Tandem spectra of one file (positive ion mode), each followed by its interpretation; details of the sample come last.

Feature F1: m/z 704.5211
184.072:100 = C5H15NO4P+
185.077:6
264.268:25 = C18H34N+
265.272:10
521.511:4
683.566:10
704.522:20 = C38H75NO8P+ precursor
Annotation: [M+H]+ of PC 30:1, C38H74NO8P (rule-based lipid annotation). Eluted at 647 s.

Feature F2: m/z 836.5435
131.086:6 = C10H11+
133.101:4 = C10H13+
145.101:6 = C11H13+
184.072:62
341.305:6
354.297:4 = C21H40NO3+
385.272:7 = C25H37O3+
649.509:4
651.533:100 = C43H71O4+
652.542:43 = C39H75NO4P+
653.545:9
654.558:5
832.581:4
833.589:5
834.601:5
836.541:29 = C46H79NO10P+ precursor
Annotation: PS 40:6, C46H78NO10P, [M+H]+; phosphatidylserine by its class-specific fragments. Eluted at 641 s.

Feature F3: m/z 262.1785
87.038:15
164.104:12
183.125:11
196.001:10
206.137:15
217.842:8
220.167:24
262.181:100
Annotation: Not annotated. Eluted at 628 s.

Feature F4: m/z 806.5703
124.997:5
184.072:100 = C5H15NO4P+
185.079:5
806.570:25 = C46H81NO8P+ precursor
Annotation: Likely formula C46H80NO8P ([M+H]+, ion C46H81NO8P+). Class: Glycerophospholipids. Estimated probability 0.93. Eluted at 646 s.

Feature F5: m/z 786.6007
146.981:8
184.072:100 = C5H15NO4P+
185.076:5
599.502:5
782.568:14
783.571:19
784.577:7
786.601:51 = C44H85NO8P+ precursor
Annotation: The ion is C44H85NO8P+. Class: Glycerophospholipids. Estimated probability 0.99. Eluted at 649 s.

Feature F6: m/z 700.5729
124.998:4
184.072:100
185.077:4
252.269:10
264.269:90
265.272:16
282.278:16 = C18H36NO+
520.507:29 = C34H66NO2+
521.509:12
682.564:28
683.562:9
684.567:5
Annotation: [M+H]+ of HexCer 18:1;O2/16:0, C40H77NO8 (rule-based lipid annotation). Double-bond positions are not determined. Eluted at 647 s.

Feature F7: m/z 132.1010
86.096:100 = C5H12N+ (CH2O2 lost)
88.003:29
97.014:8
98.006:10
100.018:7
104.037:10
111.017:9
120.026:8
121.960:15
132.101:67 = C6H14NO2+ precursor
Annotation: Likely formula C6H13NO2 ([M+H]+, ion C6H14NO2+). Class: Carboxylic acids and derivatives. Estimated probability 0.96. Eluted at 648 s.
Possible structures for C6H13NO2 [M+H]+ (probability): Leucine, CC(C)CC(N)C(=O)O, p=0.33; Isoleucine, CCC(C)C(N)C(=O)O, p=0.06; not listed, p=0.61

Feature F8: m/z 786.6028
146.980:5
184.072:100 = C5H15NO4P+
185.075:4
782.565:13
783.571:18
784.575:6
786.602:40 = C44H85NO8P+ precursor
Annotation: The ion is C44H85NO8P+. Class: Glycerophospholipids. Estimated probability 1.00. Eluted at 648 s.

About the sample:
Sample origin: Mus musculus
Acquired on: Bruker impact HD (Q-TOF)
Time: embryonic day 15.5
Study: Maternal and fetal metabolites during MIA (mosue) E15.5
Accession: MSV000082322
